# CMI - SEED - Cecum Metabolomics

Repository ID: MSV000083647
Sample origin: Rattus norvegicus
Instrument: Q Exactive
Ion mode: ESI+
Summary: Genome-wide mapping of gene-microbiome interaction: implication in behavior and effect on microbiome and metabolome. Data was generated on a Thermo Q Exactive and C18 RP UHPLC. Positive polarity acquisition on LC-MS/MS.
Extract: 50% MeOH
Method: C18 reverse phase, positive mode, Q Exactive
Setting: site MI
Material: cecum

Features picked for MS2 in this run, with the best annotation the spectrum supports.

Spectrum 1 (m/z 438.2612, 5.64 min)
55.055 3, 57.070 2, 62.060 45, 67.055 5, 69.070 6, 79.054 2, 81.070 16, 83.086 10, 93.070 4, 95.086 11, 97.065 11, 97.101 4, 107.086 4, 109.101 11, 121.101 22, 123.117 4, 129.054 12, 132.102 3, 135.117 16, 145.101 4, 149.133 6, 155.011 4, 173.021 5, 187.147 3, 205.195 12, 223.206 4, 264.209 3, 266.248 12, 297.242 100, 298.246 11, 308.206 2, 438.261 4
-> Fragments are those of a lysophosphatidylethanolamine. Mass fits LPE 15:1, C20H40NO7P, as [M+H]+.
Peak formulas, by exact mass: 62.060 C2H8NO+ | 67.055 C5H7+ | 69.070 C5H9+ | 81.070 C6H9+ | 83.086 C6H11+ | 95.086 C7H11+ | 97.065 C6H9O+ | 97.101 C7H13+ | 109.101 C8H13+ | 121.101 C9H13+ | 123.117 C9H15+ | 129.054 C6H9O3+ | 135.117 C10H15+ | 149.133 C11H17+ | 173.021 C3H10O6P+ | 205.195 C15H25+ | 223.206 C15H27O+ | 266.248 C17H32NO+ | 297.242 C18H33O3+ | 438.261 C20H41NO7P+ (precursor)

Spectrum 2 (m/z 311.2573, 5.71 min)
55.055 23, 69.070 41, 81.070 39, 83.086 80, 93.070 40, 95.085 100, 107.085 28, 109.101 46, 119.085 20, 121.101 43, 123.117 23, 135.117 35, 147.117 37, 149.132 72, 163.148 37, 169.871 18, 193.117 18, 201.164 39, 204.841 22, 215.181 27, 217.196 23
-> The ion is C19H35O3+. Estimated probability 1.00.
Peak formulas, by exact mass: 55.055 C4H7+ | 69.070 C5H9+ | 81.070 C6H9+ | 83.086 C6H11+ | 93.070 C7H9+ | 95.085 C7H11+ | 107.085 C8H11+ | 109.101 C8H13+ | 119.085 C9H11+ | 121.101 C9H13+ | 123.117 C9H15+ | 135.117 C10H15+ | 147.117 C11H15+ | 149.132 C11H17+ | 163.148 C12H19+

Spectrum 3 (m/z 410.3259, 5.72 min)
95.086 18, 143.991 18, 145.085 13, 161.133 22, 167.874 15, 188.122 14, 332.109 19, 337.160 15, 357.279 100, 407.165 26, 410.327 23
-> The ion is C24H44NO4+. Class: Steroids and steroid derivatives. Estimated probability 0.98.
Peak formulas, by exact mass: 95.086 C7H11+ | 145.085 C7H13O3+ | 161.133 C12H17+ | 357.279 C24H37O2+ (loss of 2 H2O + NH3) | 410.327 C24H44NO4+ (precursor)
Possible structures for C24H40O4 [M+NH4]+ (probability): Hyodeoxycholic acid, CC(CCC(=O)O)C1CCC2C3CC(O)C4CC(O)CCC4(C)C3CCC12C, p=18% | CCC1C(O)C2C3CCC(C(C)CCC(=O)O)C3CCC2C2CCC(O)CC12, p=5% | Isodeoxycholic acid, CC(CCC(=O)O)C1CCC2C3C(O)CC4CCCCC4(C)C3CC(O)C12C, p=5% | Deoxycholic acid, CC(CCC(=O)O)C1CCC2C3CCC4CC(O)CCC4(C)C3CC(O)C12C, p=4% | none of these, p=68%
